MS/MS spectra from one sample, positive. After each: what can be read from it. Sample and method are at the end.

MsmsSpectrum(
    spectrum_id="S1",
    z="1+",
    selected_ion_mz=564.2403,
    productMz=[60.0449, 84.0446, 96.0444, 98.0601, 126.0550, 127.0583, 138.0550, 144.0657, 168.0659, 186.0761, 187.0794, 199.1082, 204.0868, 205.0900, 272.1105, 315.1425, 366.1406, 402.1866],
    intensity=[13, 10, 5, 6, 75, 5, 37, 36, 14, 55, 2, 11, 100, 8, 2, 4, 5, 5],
    assignment=["C2H6NO+", "C4H6NO+", "C5H6NO+", "C5H8NO+", "C6H8NO2+", "", "C7H8NO2+", "C6H10NO3+", "C8H10NO3+", "C8H12NO4+", "", "C9H15N2O3+", "C8H14NO5+", "", "", "", "C14H24NO10+", "C17H28N3O8+"]
)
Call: Likely formula C23H37N3O13 ([M+H]+, ion C23H38N3O13+). Likely class: Organooxygen compounds. Eluted at 30 s.

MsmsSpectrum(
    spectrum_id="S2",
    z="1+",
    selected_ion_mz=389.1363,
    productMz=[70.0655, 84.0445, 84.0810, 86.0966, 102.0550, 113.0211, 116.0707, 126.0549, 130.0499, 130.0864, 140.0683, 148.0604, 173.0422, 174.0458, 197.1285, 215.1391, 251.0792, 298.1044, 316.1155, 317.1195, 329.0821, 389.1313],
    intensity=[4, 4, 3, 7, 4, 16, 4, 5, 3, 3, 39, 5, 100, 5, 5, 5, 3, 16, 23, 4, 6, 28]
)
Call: Unassigned. Eluted at 31 s.

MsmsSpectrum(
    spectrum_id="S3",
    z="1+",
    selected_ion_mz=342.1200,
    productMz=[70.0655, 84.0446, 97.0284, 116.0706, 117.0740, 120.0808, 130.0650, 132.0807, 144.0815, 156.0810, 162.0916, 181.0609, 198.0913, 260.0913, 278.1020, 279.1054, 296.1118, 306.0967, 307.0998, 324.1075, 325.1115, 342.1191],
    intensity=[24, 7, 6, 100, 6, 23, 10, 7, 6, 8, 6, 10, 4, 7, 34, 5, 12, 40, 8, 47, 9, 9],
    assignment=["C4H8N+", "C4H6NO+", "C5H5O2+", "C5H10NO2+", "", "C8H10N+", "C9H8N+", "C9H10N+", "C10H10N+", "C11H10N+", "C10H12NO+", "", "C13H12NO+", "C14H14NO4+ (loss of CH6O4)", "C14H16NO5+ (loss of CH2O2 + H2O)", "", "C14H18NO6+ (loss of CH2O2)", "C15H16NO6+ (loss of 2 H2O)", "", "C15H18NO7+ (loss of H2O)", "", "precursor"]
)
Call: Likely formula C15H19NO8 ([M+H]+, ion C15H20NO8+). Likely class: Carboxylic acids and derivatives. Eluted at 32 s.
Candidates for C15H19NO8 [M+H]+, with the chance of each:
  15% O=C(O)C(Cc1ccccc1)NC(=O)C1OC(O)C(O)C(O)C1O (in silico)
  5% O=C(O)C(Cc1ccccc1)NCC(=O)C(O)C(O)C(O)C(=O)O
  80% something else

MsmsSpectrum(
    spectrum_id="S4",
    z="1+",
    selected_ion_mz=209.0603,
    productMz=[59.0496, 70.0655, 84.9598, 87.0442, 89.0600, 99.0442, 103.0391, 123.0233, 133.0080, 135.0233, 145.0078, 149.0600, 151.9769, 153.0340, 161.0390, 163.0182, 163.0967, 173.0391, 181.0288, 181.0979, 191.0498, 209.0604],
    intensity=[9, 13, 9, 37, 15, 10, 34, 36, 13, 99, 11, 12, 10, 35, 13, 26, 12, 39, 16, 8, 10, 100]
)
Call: Precursor ion composition C14H9O2+; no structure assigned. Eluted at 35 s.

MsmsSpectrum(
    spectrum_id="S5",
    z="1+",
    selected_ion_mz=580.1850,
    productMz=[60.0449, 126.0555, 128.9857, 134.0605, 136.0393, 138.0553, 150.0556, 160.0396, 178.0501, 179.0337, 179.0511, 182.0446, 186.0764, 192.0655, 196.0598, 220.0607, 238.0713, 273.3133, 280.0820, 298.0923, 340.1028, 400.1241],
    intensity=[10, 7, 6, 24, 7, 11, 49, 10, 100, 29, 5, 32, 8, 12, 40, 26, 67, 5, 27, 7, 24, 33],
    assignment=["C2H6NO+", "C6H8NO2+", "", "C8H8NO+", "C7H6NO2+", "C7H8NO2+", "C8H8NO2+", "C9H6NO2+", "C9H8NO3+", "C9H7O4+", "", "C8H8NO4+", "C8H12NO4+", "C10H10NO3+", "C9H10NO4+", "C11H10NO4+", "C11H12NO5+", "", "C13H14NO6+", "C13H16NO7+", "C15H18NO8+", "C17H22NO10+"]
)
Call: Likely formula C23H33NO16 ([M+H]+, ion C23H34NO16+). Likely class: Carboxylic acids and derivatives. Eluted at 40 s.

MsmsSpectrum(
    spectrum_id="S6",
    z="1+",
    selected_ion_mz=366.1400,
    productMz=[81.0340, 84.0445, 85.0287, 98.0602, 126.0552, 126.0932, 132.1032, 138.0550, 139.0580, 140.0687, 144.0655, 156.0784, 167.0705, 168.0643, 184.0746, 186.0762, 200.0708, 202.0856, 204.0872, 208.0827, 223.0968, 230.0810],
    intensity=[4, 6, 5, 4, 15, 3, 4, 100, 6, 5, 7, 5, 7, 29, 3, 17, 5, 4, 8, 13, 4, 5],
    assignment=["", "C4H6NO+", "C4H5O2+", "C5H8NO+", "C6H8NO2+", "", "", "C7H8NO2+", "", "", "C6H10NO3+", "", "C9H11O3+", "", "", "C8H12NO4+", "C12H10NO2+", "", "C8H14NO5+", "C7H14NO6+", "", "C13H12NO3+"]
)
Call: [M+H-H2O]+ of C14H25NO11: Gal.beta.1-4GlcNAc, CC(=O)NC1C(O)OC(CO)C(OC2OC(CO)C(O)C(O)C2O)C1O, or an isomer much like it. Likely class: Organooxygen compounds. Eluted at 42 s.
Candidates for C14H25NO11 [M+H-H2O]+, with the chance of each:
  36% Gal.beta.1-4GlcNAc, CC(=O)NC1C(O)OC(CO)C(OC2OC(CO)C(O)C(O)C2O)C1O
  6% Glycan Lacto-N-biose, CC(=O)NC1C(O)OC(CO)C(O)C1OC1OC(CO)C(O)C(O)C1O
  58% something else

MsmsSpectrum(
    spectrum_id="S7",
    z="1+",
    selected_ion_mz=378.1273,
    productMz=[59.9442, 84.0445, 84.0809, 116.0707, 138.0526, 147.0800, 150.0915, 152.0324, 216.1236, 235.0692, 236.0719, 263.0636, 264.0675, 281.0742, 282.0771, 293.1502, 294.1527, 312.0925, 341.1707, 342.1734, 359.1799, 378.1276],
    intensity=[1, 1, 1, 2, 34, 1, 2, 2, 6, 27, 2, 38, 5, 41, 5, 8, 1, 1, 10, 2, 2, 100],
    assignment=["", "", "", "C5H10NO2+", "C5H9NNaO2+", "", "C9H12NO+", "", "C10H18NO4+", "C9H12N2NaO4+", "", "C10H12N2NaO5+", "", "C10H14N2NaO6+ (loss of C5H7NO)", "", "", "", "", "", "", "", "precursor"]
)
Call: Likely formula C15H21N3O7 ([M+Na]+, ion C15H21N3NaO7+). Eluted at 43 s.
Candidates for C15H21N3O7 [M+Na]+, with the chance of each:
  19% O=C(O)CCC(NC(=O)C1CCC(=O)N1)C(=O)N1CCCC1C(=O)O (in silico)
  81% something else

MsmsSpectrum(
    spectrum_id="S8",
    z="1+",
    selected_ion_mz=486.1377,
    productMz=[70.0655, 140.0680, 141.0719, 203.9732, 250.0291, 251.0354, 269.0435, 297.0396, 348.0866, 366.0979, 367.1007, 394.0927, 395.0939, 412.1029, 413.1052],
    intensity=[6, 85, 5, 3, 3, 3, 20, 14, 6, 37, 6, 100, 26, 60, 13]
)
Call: No confident match or formula. Eluted at 44 s.

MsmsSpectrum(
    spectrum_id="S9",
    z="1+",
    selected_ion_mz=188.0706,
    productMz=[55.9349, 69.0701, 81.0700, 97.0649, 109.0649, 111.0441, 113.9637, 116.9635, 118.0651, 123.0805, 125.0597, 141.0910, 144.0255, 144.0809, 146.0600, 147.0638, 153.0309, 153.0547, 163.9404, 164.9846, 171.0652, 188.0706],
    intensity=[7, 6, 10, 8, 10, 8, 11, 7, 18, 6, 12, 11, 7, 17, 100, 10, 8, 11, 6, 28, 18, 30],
    assignment=["", "", "", "", "", "C6H7O2+ (loss of C5H3N)", "", "", "C8H8N+ (loss of C3H2O2)", "", "", "", "", "C10H10N+ (loss of CO2)", "C9H8NO+ (loss of C2H2O)", "", "", "", "", "", "", "precursor"]
)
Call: Ion formula C11H10NO2+; adduct and structure open. Eluted at 59 s.

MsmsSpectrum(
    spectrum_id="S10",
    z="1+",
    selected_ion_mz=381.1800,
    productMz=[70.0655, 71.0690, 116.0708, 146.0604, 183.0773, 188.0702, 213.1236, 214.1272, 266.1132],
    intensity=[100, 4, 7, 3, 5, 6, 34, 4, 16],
    assignment=["C4H8N+", "", "C5H10NO2+", "", "C8H11N2O3+", "C11H10NO2+", "C10H17N2O3+", "", "C12H16N3O4+"]
)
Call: Likely formula C17H24N4O6 ([M+H]+, ion C17H25N4O6+). Likely class: Polypeptides. Eluted at 71 s.
Candidates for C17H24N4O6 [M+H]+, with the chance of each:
  20% O=C1CCC(C(=O)NCC(=O)N2CCCC2C(=O)N2CCCC2C(=O)O)N1 (in silico)
  80% something else

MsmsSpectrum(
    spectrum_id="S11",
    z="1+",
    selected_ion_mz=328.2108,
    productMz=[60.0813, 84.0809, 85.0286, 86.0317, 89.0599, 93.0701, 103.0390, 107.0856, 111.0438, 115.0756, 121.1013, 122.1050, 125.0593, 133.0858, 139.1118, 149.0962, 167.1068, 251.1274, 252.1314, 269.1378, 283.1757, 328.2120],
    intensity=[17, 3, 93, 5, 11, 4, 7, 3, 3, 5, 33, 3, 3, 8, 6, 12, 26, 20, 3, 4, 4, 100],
    assignment=["C3H10N+", "", "C4H5O2+", "", "", "C7H9+", "C4H7O3+", "", "", "C6H11O2+", "", "", "", "", "C9H15O+", "C10H13O+", "C10H15O2+", "C14H19O4+ (loss of C3H11NO)", "", "", "", "precursor"]
)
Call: CAR 10:2;O, C17H29NO5, [M+H]+; acylcarnitine by its class-specific fragments. Only the carbons, unsaturation and extra oxygens of the chain are known. Eluted at 83 s.

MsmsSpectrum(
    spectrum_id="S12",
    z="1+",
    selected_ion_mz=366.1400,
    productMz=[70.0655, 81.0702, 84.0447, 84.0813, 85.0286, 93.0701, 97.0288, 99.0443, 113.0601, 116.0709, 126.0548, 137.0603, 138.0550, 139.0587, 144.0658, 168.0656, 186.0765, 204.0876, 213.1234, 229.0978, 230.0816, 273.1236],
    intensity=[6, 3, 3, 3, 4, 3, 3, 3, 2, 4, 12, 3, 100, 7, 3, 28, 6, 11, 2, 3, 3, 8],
    assignment=["C4H8N+", "", "", "", "", "", "", "", "", "", "C6H8NO2+", "", "C7H8NO2+", "", "", "C8H10NO3+", "C8H12NO4+", "C8H14NO5+", "", "", "", ""]
)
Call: Ion formula C14H24NO10+; adduct and structure open. Likely class: Organooxygen compounds. Eluted at 86 s.

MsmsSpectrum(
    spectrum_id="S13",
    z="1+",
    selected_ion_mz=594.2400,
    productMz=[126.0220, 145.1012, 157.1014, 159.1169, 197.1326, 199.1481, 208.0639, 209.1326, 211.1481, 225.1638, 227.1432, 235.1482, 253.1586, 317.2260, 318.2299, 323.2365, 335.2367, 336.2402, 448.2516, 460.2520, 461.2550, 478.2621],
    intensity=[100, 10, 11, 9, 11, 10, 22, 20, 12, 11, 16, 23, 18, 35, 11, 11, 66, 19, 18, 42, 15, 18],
    assignment=["C2H8NO3S+", "C11H13+", "C12H13+", "C12H15+", "C15H17+", "C15H19+", "C7H14NO4S+", "C16H17+", "C16H19+", "C17H21+", "C16H19O+", "C18H19+", "C18H21O+", "C24H29+", "", "C23H31O+", "C24H31O+", "", "", "C22H38NO9+", "", "C22H40NO10+"]
)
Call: Ion formula C26H44NO10S2+; adduct and structure open. Likely class: Steroids and steroid derivatives. Eluted at 92 s.
Candidates, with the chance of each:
  7% CC(CCC(=O)NCCS(=O)(=O)O)C1CCC2C3C(O)C=C4CC(OS(=O)(=O)O)CCC4(C)C3CC(O)C12C as [M+H]+
  3% CC(CCC(=O)NCCS(=O)(=O)O)C1CCC2C3C(OS(=O)(=O)O)CC4CC(O)CCC4(CO)C3CC(O)C12C as [M+H-H2O]+ (in silico)
  90% something else

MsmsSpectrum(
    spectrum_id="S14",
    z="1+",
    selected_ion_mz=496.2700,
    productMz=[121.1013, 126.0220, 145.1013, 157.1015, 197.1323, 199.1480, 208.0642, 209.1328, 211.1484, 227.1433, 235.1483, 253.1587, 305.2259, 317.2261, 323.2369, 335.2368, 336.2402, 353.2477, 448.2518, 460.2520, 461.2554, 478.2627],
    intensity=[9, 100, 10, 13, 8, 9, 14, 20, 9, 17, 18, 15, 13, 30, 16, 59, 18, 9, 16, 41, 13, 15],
    assignment=["", "C2H8NO3S+", "C11H13+", "C12H13+", "C15H17+", "C15H19+", "C7H14NO4S+", "C16H17+", "C16H19+", "C16H19O+", "C18H19+", "C18H21O+", "C23H29+", "C24H29+", "C23H31O+", "C24H31O+", "", "C24H33O2+", "C25H38NO4S+ (loss of CH4O2)", "C26H38NO4S+ (loss of 2 H2O)", "", "C26H40NO5S+ (loss of H2O)"]
)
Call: Ion formula C26H42NO6S+; adduct and structure open. Likely class: Steroids and steroid derivatives. Eluted at 93 s.

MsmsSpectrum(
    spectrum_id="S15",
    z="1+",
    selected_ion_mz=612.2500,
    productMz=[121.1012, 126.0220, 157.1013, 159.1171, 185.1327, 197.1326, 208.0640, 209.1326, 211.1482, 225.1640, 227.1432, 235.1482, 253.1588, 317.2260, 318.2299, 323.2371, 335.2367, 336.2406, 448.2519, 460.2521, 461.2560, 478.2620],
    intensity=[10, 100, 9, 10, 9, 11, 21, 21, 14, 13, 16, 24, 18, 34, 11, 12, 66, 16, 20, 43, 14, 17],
    assignment=["", "C2H8NO3S+", "C12H13+", "C12H15+", "C14H17+", "C15H17+", "C7H14NO4S+", "C16H17+", "C16H19+", "C17H21+", "C16H19O+", "C18H19+", "C18H21O+", "C24H29+", "", "C23H31O+", "C24H31O+", "", "", "C22H38NO9+", "", "C22H40NO10+"]
)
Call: Likely formula C26H45NO11S2 ([M+H]+, ion C26H46NO11S2+). Likely class: Steroids and steroid derivatives. Eluted at 94 s.

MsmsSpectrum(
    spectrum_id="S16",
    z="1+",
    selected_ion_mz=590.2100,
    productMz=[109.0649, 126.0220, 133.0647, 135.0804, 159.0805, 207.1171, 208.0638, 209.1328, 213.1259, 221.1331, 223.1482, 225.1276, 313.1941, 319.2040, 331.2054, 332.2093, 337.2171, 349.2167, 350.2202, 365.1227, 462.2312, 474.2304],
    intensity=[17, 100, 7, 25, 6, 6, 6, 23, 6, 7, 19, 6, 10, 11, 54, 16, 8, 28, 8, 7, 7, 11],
    assignment=["C7H9O+", "C2H8NO3S+", "C9H9O+", "C9H11O+", "C11H11O+", "C16H15+", "C7H14NO4S+", "C16H17+", "", "C17H17+", "C17H19+", "C16H17O+", "C24H25+", "C23H27O+", "C24H27O+", "", "C23H29O2+", "C24H29O2+", "", "", "", "C23H38O8S+•"]
)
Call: Ion formula C26H40NO10S2+; adduct and structure open. Likely class: Steroids and steroid derivatives. Eluted at 96 s.

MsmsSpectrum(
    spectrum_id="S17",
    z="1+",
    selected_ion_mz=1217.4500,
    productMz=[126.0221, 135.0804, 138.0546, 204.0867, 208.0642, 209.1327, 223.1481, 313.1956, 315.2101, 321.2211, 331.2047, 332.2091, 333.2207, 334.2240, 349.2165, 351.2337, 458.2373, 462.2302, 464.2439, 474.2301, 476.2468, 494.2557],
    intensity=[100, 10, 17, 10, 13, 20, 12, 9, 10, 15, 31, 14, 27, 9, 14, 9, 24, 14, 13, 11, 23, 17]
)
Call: Not annotated. Eluted at 97 s.

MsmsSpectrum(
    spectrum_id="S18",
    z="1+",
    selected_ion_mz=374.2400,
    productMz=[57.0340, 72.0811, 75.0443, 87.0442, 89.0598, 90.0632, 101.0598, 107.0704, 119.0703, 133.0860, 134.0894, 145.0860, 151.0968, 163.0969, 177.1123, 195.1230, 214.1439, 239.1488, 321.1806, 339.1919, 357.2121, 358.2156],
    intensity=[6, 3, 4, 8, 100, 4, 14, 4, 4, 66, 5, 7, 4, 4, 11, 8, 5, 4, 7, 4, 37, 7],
    assignment=["C3H5O+", "", "", "C4H7O2+", "C4H9O2+", "", "C5H9O2+", "C4H11O3+", "C5H11O3+", "C6H13O3+", "", "C7H13O3+", "C6H15O4+", "", "C8H17O4+", "C8H19O5+", "", "", "", "", "C15H33O9+ (loss of NH3)", ""]
)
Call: Likely formula C15H32O9 ([M+NH4]+, ion C15H36NO9+). Likely class: Glycerolipids. Eluted at 98 s.
Candidates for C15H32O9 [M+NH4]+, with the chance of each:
  32% 1,3-bis[2-[2-(2-hydroxyethoxy)ethoxy]ethoxy]propan-2-ol, OCCOCCOCCOCC(O)COCCOCCOCCO
  7% OCCOCCOCC(COCCOCCO)OCCOCCO
  4% OCCOCCOCCOCCOCCOCCOCC(O)CO
  57% something else

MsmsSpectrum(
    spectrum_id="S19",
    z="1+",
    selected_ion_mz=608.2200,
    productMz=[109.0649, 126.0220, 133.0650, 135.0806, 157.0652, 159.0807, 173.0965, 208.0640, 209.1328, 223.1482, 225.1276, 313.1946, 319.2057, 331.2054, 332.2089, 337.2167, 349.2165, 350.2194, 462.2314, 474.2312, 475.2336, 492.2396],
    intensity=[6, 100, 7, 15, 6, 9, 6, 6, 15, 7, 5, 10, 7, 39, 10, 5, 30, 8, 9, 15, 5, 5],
    assignment=["C7H9O+", "C2H8NO3S+", "C9H9O+", "C9H11O+", "C11H9O+", "C11H11O+", "C12H13O+", "C7H14NO4S+", "C16H17+", "C17H19+", "C16H17O+", "C24H25+", "C23H27O+", "C24H27O+", "", "C23H29O2+", "C24H29O2+", "", "", "", "", ""]
)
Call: Likely formula C26H41NO11S2 ([M+H]+, ion C26H42NO11S2+). Likely class: Steroids and steroid derivatives. Eluted at 98 s.

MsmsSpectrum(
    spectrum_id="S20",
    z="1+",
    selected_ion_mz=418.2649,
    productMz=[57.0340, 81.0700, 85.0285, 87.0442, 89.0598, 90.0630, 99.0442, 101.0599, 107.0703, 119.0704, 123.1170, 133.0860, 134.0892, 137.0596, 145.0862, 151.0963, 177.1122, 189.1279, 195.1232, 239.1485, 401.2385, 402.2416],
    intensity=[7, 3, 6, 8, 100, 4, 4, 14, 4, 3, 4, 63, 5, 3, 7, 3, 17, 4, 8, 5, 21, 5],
    assignment=["C3H5O+", "", "C4H5O2+", "C4H7O2+", "C4H9O2+", "", "", "C5H9O2+", "", "", "", "C6H13O3+", "", "", "C7H13O3+", "", "C8H17O4+", "", "C8H19O5+", "C10H23O6+", "C17H37O10+ (loss of NH3)", ""]
)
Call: Likely formula C17H36O10 ([M+NH4]+, ion C17H40NO10+). Likely class: Glycerolipids. Eluted at 105 s.
Candidates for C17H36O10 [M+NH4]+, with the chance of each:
  8% OCCOCCOCCOCCOCCOCC(O)COCCOCCO (in silico)
  7% OCCOCCOCCOCCOCC(O)COCCOCCOCCO (in silico)
  85% something else

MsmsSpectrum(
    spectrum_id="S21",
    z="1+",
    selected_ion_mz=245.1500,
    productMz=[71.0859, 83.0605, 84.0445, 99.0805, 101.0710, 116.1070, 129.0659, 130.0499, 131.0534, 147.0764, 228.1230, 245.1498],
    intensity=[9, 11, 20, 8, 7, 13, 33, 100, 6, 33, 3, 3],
    assignment=["C5H11+ (*CCCCC)", "C4H7N2+", "C4H6NO+", "C6H11O+ (*C(=O)CCCCC)", "C4H9N2O+", "C6H14NO+ (*NC(=O)CCCCC)", "C5H9N2O2+", "C5H8NO3+ (*C(CCC(N)=O)C(=O)O)", "", "C5H11N2O3+ (*NC(CCC(N)=O)C(=O)O)", "C11H18NO4+ (loss of NH3)", "precursor"]
)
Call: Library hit: CCCCCC(=O)NC(CCC(N)=O)C(=O)O; C11H20N2O4; [M+H]+. Eluted at 113 s.

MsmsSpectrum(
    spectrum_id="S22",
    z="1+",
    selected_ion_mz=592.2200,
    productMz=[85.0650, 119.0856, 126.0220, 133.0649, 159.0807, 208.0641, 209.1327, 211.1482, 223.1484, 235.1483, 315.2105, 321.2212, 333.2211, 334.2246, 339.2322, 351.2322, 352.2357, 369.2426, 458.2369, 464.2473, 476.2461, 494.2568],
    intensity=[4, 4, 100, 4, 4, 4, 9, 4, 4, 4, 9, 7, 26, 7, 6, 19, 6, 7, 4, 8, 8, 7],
    assignment=["", "", "C2H8NO3S+", "", "", "C7H14NO4S+", "C16H17+", "", "", "C18H19+", "C24H27+", "C23H29O+", "C24H29O+", "", "C23H31O2+", "C24H31O2+", "", "C24H33O3+", "", "", "", "C26H40NO6S+ (loss of H2O4S)"]
)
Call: Ion formula C26H42NO10S2+; adduct and structure open. Likely class: Steroids and steroid derivatives. Eluted at 117 s.

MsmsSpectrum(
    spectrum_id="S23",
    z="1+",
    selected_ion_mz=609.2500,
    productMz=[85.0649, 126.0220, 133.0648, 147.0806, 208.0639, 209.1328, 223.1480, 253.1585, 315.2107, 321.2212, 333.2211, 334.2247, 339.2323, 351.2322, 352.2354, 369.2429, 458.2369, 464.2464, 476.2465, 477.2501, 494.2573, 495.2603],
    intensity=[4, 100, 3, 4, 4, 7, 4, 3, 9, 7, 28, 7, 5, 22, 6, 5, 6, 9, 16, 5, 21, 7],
    assignment=["C5H9O+", "C2H8NO3S+", "", "", "C7H14NO4S+", "", "", "", "", "", "", "", "", "", "", "", "", "", "C22H38NO10+", "", "", ""]
)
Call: Likely formula C26H41NO10S2 ([M+NH4]+, ion C26H45N2O10S2+). Likely class: Steroids and steroid derivatives. Eluted at 117 s.

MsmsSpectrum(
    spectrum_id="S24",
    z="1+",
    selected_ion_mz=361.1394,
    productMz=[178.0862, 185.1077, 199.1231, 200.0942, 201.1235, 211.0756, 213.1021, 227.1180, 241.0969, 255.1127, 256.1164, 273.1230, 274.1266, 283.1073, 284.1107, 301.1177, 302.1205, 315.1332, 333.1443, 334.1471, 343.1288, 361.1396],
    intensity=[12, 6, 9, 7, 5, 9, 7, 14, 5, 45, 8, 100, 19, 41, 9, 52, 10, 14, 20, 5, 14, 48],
    assignment=["C10H12NO2+", "C12H13N2+", "C13H15N2+", "", "", "C14H11O2+", "C13H13N2O+", "C14H15N2O+", "C14H13N2O2+", "C15H15N2O2+", "", "C15H17N2O3+ (loss of C3H4O3)", "", "C16H15N2O3+ (loss of C2H6O3)", "", "C16H17N2O4+ (loss of C2H4O2)", "", "C17H19N2O4+ (loss of CH2O2)", "C17H21N2O5+ (loss of CO)", "", "C18H19N2O5+ (loss of H2O)", "precursor"]
)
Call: Likely formula C18H20N2O6 ([M+H]+, ion C18H21N2O6+). Eluted at 123 s.
Candidates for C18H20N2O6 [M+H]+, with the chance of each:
  9% CC1=C(CCC(=O)O)C(=Cc2[nH]c(C=O)c(C)c2CCC(=O)O)NC1=O (in silico)
  3% Cc1c(-c2[nH]c(C=O)c(CCC(=O)O)c2C)[nH]c(C=O)c1CCC(=O)O (in silico)
  3% Cc1c(C=O)[nH]c(-c2[nH]c(C=O)c(C)c2CCC(=O)O)c1CCC(=O)O (in silico)
  85% something else

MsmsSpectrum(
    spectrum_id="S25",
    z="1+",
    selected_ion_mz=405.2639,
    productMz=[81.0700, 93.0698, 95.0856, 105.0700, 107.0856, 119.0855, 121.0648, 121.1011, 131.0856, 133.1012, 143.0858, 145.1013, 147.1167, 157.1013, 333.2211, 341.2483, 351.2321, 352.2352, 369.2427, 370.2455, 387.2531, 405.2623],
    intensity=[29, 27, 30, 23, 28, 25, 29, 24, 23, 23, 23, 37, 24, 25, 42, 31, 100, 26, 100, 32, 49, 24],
    assignment=["C6H9+", "C7H9+", "C7H11+", "C8H9+", "C8H11+", "C9H11+", "C8H9O+", "", "C10H11+", "C10H13+", "C11H11+", "C11H13+", "C11H15+", "C12H13+", "C24H29O+ (loss of H8O4)", "C23H33O2+ (loss of CH2O2 + H2O)", "C24H31O2+ (loss of 3 H2O)", "", "C24H33O3+ (loss of 2 H2O)", "", "C24H35O4+ (loss of H2O)", "precursor"]
)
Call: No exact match. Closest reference: a known compound, CC(CCC(=O)O)C1CCC2C3C(=O)C(O)C4CC(O)CCC4(C)C3CCC12C ([M+H]+ 407.2792), shifted by -2.0157 (-H2). Likely C24H36O5, observed as [M+H]+. The link is tentative. Eluted at 128 s.

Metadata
Species: Homo sapiens
MS platform: Q Exactive
Material: feces
Method: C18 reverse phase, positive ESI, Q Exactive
Extract: ethanol-water (9:1)
Tags: SEED, untargeted metabolomics, fecal
